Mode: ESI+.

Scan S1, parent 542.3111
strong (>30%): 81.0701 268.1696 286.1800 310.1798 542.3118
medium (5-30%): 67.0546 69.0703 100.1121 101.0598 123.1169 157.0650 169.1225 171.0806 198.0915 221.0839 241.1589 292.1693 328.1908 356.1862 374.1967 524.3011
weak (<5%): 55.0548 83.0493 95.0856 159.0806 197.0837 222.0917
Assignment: Best ion formula, uncertain: C31H44NO7+. Estimated probability 0.58. Retention 4.8 min.
Assigned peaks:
- 67.0546 C5H7+
- 69.0703 C5H9+
- 81.0701 C6H9+
- 100.1121 C6H14N+
- 101.0598 C5H9O2+
- 123.1169 C9H15+
- 157.0650 C11H9O+
- 169.1225 C10H17O2+
- 171.0806 C12H11O+
- 198.0915 C13H12NO+
- 222.0917 C15H12NO+
- 241.1589 C17H21O+
- 268.1696 C18H22NO+
- 286.1800 C18H24NO2+
- 292.1693 C20H22NO+
- 310.1798 C20H24NO2+
- 328.1908 C20H26NO3+
- 356.1862 C21H26NO4+
- 374.1967 C21H28NO5+
- 524.3011 C31H42NO6+ (loss of H2O)
- 542.3118 precursor

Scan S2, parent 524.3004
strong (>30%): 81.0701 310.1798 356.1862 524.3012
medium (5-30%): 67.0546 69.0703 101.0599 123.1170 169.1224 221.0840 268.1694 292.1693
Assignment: Best ion formula, uncertain: C31H42NO6+. Estimated probability 0.73. Co-elutes with S1, which gives this ion as a fragment: possibly formed in the source. Retention 4.8 min.
Assigned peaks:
- 67.0546 C5H7+
- 69.0703 C5H9+
- 81.0701 C6H9+
- 101.0599 C5H9O2+
- 123.1170 C9H15+
- 169.1224 C10H17O2+
- 268.1694 C18H22NO+
- 292.1693 C20H22NO+
- 310.1798 C20H24NO2+
- 356.1862 C21H26NO4+
- 524.3012 precursor

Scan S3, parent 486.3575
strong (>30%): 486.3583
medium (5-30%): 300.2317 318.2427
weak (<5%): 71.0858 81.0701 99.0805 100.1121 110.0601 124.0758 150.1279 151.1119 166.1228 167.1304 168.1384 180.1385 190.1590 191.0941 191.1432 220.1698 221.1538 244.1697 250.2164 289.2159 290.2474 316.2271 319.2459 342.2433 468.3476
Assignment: The ion is C30H48NO4+. Estimated probability 0.99. Retention 5.0 min.
Assigned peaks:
- 71.0858 C5H11+
- 81.0701 C6H9+
- 99.0805 C6H11O+
- 100.1121 C6H14N+
- 110.0601 C6H8NO+
- 124.0758 C7H10NO+
- 150.1279 C10H16N+
- 151.1119 C10H15O+
- 166.1228 C10H16NO+
- 180.1385 C11H18NO+
- 190.1590 C13H20N+
- 191.1432 C13H19O+
- 220.1698 C14H22NO+
- 221.1538 C14H21O2+
- 244.1697 C16H22NO+
- 250.2164 C16H28NO+
- 289.2159 C19H29O2+
- 290.2474 C19H32NO+
- 300.2317 C20H30NO+
- 316.2271 C20H30NO2+
- 318.2427 C20H32NO2+
- 342.2433 C22H32NO2+
- 468.3476 C30H46NO3+ (loss of H2O)
- 486.3583 precursor

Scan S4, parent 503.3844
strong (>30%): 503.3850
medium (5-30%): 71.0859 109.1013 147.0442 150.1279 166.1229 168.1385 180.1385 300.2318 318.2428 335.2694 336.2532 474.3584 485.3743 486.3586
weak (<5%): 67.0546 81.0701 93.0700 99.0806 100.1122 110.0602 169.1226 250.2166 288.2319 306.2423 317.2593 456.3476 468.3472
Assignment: The ion is C30H51N2O4+. Estimated probability 1.00. Retention 5.1 min.
Assigned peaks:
- 67.0546 C5H7+
- 71.0859 C5H11+
- 81.0701 C6H9+
- 93.0700 C7H9+
- 99.0806 C6H11O+
- 100.1122 C6H14N+
- 109.1013 C8H13+
- 110.0602 C6H8NO+
- 147.0442 C9H7O2+
- 150.1279 C10H16N+
- 166.1229 C10H16NO+
- 169.1226 C10H17O2+
- 180.1385 C11H18NO+
- 250.2166 C16H28NO+
- 288.2319 C19H30NO+
- 300.2318 C20H30NO+
- 306.2423 C19H32NO2+
- 317.2593 C20H33N2O+
- 318.2428 C20H32NO2+
- 335.2694 C20H35N2O2+
- 336.2532 C20H34NO3+
- 456.3476 C29H46NO3+ (loss of CH5NO)
- 468.3472 C30H46NO3+ (loss of H2O + NH3)
- 474.3584 C29H48NO4+ (loss of CH3N)
- 485.3743 C30H49N2O3+ (loss of H2O)
- 486.3586 C30H48NO4+ (loss of NH3)
- 503.3850 precursor

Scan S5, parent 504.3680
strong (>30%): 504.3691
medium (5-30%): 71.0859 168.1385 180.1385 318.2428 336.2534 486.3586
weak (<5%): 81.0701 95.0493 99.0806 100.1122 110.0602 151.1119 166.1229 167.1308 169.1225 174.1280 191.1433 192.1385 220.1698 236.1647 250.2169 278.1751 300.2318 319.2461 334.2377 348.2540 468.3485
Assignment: The ion is C30H50NO5+. Estimated probability 1.00. Retention 5.5 min.
Assigned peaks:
- 71.0859 C5H11+
- 81.0701 C6H9+
- 95.0493 C6H7O+
- 99.0806 C6H11O+
- 100.1122 C6H14N+
- 110.0602 C6H8NO+
- 151.1119 C10H15O+
- 166.1229 C10H16NO+
- 169.1225 C10H17O2+
- 174.1280 C12H16N+
- 180.1385 C11H18NO+
- 191.1433 C13H19O+
- 192.1385 C12H18NO+
- 220.1698 C14H22NO+
- 236.1647 C14H22NO2+
- 250.2169 C16H28NO+
- 278.1751 C16H24NO3+
- 300.2318 C20H30NO+
- 318.2428 C20H32NO2+
- 334.2377 C20H32NO3+
- 336.2534 C20H34NO3+
- 348.2540 C21H34NO3+
- 468.3485 C30H46NO3+ (loss of 2 H2O)
- 486.3586 C30H48NO4+ (loss of H2O)
- 504.3691 precursor

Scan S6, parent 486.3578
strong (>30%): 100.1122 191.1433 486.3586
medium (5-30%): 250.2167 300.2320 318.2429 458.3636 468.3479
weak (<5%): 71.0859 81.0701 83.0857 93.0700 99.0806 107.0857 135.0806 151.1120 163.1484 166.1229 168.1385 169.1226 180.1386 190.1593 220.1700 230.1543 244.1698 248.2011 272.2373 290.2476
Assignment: The ion is C30H48NO4+. Estimated probability 0.98. Retention 5.8 min.
Assigned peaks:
- 71.0859 C5H11+
- 81.0701 C6H9+
- 83.0857 C6H11+
- 93.0700 C7H9+
- 99.0806 C6H11O+
- 100.1122 C6H14N+
- 107.0857 C8H11+
- 135.0806 C9H11O+
- 151.1120 C10H15O+
- 166.1229 C10H16NO+
- 190.1593 C13H20N+
- 191.1433 C13H19O+
- 244.1698 C16H22NO+
- 250.2167 C16H28NO+
- 272.2373 C19H30N+
- 300.2320 C20H30NO+
- 318.2429 C20H32NO2+
- 458.3636 C29H48NO3+ (loss of CO)
- 468.3479 C30H46NO3+ (loss of H2O)
- 486.3586 precursor

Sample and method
Organism or sample type: Methylobacter tundripaludum
Instrument: Q-Exactive
Preparation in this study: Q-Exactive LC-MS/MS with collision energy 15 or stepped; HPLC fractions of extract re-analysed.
Title: Methylobacter Natural Product Discovery
